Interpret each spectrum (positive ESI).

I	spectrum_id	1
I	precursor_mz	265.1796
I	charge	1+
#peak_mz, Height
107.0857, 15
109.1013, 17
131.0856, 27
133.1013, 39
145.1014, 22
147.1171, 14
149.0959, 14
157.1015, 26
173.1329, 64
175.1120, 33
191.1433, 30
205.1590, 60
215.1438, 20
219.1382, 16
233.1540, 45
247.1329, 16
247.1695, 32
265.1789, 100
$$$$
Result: The ion is C16H25O3+. Estimated probability 1.00. Retention 8.2 min.

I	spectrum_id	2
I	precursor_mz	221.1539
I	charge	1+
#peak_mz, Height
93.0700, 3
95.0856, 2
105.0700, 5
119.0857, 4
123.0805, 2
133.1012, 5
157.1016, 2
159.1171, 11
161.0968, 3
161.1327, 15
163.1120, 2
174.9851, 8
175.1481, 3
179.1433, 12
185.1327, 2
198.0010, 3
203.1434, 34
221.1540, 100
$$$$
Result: The ion is C14H21O2+. Estimated probability 0.99. Retention 8.2 min.

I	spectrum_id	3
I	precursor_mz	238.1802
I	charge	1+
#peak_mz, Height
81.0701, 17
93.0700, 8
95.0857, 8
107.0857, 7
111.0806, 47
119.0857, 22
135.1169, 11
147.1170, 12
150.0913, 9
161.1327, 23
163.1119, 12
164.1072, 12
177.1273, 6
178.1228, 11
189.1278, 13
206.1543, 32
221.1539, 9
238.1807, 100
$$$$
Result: Peaks explained: 206.1543 C13H20NO+, 161.1327 C12H17+, 111.0806 C7H11O+. The ion is C14H24NO2+. Estimated probability 0.95. Retention 8.2 min.

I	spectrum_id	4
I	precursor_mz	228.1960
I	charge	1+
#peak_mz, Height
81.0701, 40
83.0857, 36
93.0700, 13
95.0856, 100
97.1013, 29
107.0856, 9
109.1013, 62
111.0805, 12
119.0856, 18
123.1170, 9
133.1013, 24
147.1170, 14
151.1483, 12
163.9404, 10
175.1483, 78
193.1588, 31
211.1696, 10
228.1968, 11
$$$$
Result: The ion is C13H26NO2+. Class: Fatty Acyls. Estimated probability 1.00. Retention 8.3 min.

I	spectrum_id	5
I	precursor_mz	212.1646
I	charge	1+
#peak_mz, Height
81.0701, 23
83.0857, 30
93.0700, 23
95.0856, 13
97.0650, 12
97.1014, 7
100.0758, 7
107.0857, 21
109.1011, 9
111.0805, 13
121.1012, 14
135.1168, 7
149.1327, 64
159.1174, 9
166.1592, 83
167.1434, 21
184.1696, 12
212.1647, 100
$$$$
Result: Assigned ions: 166.1592 C11H20N+, 149.1327 C11H17+, 83.0857 C6H11+. The ion is C12H22NO2+. Estimated probability 1.00. Retention 8.3 min.

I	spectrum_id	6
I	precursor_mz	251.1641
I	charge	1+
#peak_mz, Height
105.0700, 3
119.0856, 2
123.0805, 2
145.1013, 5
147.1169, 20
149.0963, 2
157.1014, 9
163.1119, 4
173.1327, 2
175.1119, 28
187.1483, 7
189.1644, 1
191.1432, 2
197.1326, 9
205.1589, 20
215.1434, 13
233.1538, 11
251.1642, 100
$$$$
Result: Ion C15H23O3+, likely [M+H]+ of C15H22O3; structure open. Estimated probability 0.93. Retention 8.3 min.

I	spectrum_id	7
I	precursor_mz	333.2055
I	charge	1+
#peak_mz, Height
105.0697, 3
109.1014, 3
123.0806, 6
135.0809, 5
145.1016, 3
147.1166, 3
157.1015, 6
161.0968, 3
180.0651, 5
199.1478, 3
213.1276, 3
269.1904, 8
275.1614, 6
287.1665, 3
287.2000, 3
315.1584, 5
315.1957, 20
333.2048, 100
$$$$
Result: The ion is C20H29O4+. Estimated probability 0.97. Retention 8.3 min.

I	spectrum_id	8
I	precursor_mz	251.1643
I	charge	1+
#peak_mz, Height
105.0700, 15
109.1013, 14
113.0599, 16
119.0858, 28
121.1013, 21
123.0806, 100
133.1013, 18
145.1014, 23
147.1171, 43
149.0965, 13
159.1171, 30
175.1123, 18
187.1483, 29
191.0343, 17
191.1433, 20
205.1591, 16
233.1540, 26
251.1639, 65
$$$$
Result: Peaks explained: 159.1171 C12H15+, 147.1171 C11H15+, 123.0806 C8H11O+. Ion C15H23O3+, likely [M+H]+ of C15H22O3; structure open. Estimated probability 0.83. Retention 8.4 min.

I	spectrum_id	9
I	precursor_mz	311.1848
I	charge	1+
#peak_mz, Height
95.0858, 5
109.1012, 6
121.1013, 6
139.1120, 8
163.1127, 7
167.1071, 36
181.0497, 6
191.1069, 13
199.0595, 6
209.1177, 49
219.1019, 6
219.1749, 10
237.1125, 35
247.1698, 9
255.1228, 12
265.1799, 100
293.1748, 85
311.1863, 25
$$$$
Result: Ion C17H27O5+, likely [M+H]+ of C17H26O5; structure open. Estimated probability 0.89. Retention 8.5 min.

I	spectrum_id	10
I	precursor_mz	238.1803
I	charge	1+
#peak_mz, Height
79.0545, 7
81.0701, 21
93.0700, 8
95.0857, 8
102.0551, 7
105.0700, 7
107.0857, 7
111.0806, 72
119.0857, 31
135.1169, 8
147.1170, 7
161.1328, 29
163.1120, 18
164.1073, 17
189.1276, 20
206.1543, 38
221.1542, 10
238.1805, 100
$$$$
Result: Fragment formulas: 206.1543 C13H20NO+, 189.1276 C13H17O+, 161.1328 C12H17+, 119.0857 C9H11+, 111.0806 C7H11O+, 81.0701 C6H9+. The ion is C14H24NO2+. Estimated probability 0.95. Retention 8.7 min.

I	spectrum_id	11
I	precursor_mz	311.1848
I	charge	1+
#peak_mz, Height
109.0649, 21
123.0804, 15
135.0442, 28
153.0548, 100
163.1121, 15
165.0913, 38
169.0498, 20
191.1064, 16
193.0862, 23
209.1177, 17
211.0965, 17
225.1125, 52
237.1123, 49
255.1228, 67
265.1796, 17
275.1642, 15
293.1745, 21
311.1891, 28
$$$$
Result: Fragment formulas: 255.1228 C13H19O5+, 237.1123 C13H17O4+, 225.1125 C12H17O4+, 165.0913 C10H13O2+, 153.0548 C8H9O3+, 135.0442 C8H7O2+. The ion is C17H27O5+. Estimated probability 0.99. Retention 8.7 min.

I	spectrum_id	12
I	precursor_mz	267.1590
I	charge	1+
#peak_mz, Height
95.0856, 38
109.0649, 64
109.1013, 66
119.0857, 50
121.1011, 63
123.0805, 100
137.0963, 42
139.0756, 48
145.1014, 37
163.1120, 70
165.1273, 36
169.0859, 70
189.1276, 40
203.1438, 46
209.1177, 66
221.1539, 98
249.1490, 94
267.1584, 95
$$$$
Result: The ion is C15H23O4+. Estimated probability 1.00. Retention 8.7 min.
Possible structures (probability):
  0.10 Dihydroartemisinin, CC1CCC2C(C)C(O)OC3OC4(C)CCC1C32OO4 as [M+H-H2O]+
  0.06 CC1=COC2OC3(C)CCC4C(C)CCC1C24OO3 as [M+H]+
  0.05 Deoxyartemisinin, CC1CCC2C(C)C(=O)OC3OC4(C)CCC1C32O4 as [M+H]+
  0.79 something else

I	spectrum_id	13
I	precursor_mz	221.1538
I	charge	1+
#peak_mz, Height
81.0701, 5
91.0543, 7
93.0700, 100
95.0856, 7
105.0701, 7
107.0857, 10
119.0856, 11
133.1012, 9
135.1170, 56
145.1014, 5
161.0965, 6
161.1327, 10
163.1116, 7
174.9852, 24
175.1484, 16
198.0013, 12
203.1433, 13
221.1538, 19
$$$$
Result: Main product ions: 135.1170 C10H15+, 93.0700 C7H9+. The ion is C14H21O2+. Estimated probability 1.00. Retention 8.8 min.

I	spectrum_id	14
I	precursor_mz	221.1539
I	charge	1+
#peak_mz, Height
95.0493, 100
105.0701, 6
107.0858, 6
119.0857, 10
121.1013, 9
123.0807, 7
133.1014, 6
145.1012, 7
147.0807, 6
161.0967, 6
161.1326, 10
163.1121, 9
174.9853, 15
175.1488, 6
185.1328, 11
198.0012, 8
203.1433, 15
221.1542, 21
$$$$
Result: The ion is C14H21O2+. Estimated probability 1.00. Retention 8.9 min.

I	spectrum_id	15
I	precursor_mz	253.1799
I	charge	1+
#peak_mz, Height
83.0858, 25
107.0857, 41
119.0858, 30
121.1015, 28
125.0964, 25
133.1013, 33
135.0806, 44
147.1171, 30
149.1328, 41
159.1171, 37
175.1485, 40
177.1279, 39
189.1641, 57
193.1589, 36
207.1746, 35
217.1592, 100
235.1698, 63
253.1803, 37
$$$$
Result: Ion C15H25O3+, likely [M+H]+ of C15H24O3; structure open. Estimated probability 0.93. Retention 9.0 min.

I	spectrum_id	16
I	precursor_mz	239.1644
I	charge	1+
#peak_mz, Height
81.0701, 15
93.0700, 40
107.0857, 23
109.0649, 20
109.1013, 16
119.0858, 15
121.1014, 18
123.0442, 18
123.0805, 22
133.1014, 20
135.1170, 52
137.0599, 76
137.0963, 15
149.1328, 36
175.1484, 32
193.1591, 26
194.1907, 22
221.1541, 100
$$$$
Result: Ion C14H23O3+, likely [M+H]+ of C14H22O3; structure open. Estimated probability 0.72. Retention 9.0 min.

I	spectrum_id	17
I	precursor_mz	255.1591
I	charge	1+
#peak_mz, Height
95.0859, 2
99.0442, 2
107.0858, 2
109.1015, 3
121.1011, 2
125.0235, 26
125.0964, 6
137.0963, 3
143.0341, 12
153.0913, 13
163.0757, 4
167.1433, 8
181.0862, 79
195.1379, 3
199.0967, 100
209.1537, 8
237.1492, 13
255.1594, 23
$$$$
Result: Assigned ions: 237.1492 C14H21O3+, 199.0967 C10H15O4+, 181.0862 C10H13O3+, 153.0913 C9H13O2+, 143.0341 C6H7O4+, 125.0235 C6H5O3+. The ion is C14H23O4+. Estimated probability 0.99. Retention 9.0 min.

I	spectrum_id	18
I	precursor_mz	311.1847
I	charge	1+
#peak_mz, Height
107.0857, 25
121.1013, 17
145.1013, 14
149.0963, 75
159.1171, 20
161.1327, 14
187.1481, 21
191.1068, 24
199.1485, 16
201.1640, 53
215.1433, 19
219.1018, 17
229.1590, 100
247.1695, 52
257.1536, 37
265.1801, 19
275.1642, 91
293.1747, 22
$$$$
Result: The ion is C17H27O5+. Estimated probability 1.00. Retention 9.0 min.

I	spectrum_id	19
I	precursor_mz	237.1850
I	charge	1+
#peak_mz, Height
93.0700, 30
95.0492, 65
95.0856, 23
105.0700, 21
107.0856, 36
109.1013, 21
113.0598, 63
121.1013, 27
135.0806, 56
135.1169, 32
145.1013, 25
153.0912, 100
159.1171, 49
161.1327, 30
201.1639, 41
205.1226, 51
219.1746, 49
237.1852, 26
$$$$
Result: The ion is C15H25O2+. Estimated probability 1.00. Retention 9.1 min.

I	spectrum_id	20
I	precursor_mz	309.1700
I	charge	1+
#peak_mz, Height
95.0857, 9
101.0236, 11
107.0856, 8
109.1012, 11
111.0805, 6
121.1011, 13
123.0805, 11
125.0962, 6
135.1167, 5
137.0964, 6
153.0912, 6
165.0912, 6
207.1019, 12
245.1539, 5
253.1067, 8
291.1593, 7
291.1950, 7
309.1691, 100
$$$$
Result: Main product ions: 207.1019 C12H15O3+, 123.0805 C8H11O+, 121.1011 C9H13+, 109.1012 C8H13+, 101.0236 C4H5O3+, 95.0857 C7H11+. The ion is C17H25O5+. Estimated probability 0.97. Retention 9.3 min.

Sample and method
MS platform: Q-Exactive
Material: culture dissolved organic matter
Extract: filtered (DOM)
Run type: medium control
Title: Pseudonitzschia Metabolomes
Tags: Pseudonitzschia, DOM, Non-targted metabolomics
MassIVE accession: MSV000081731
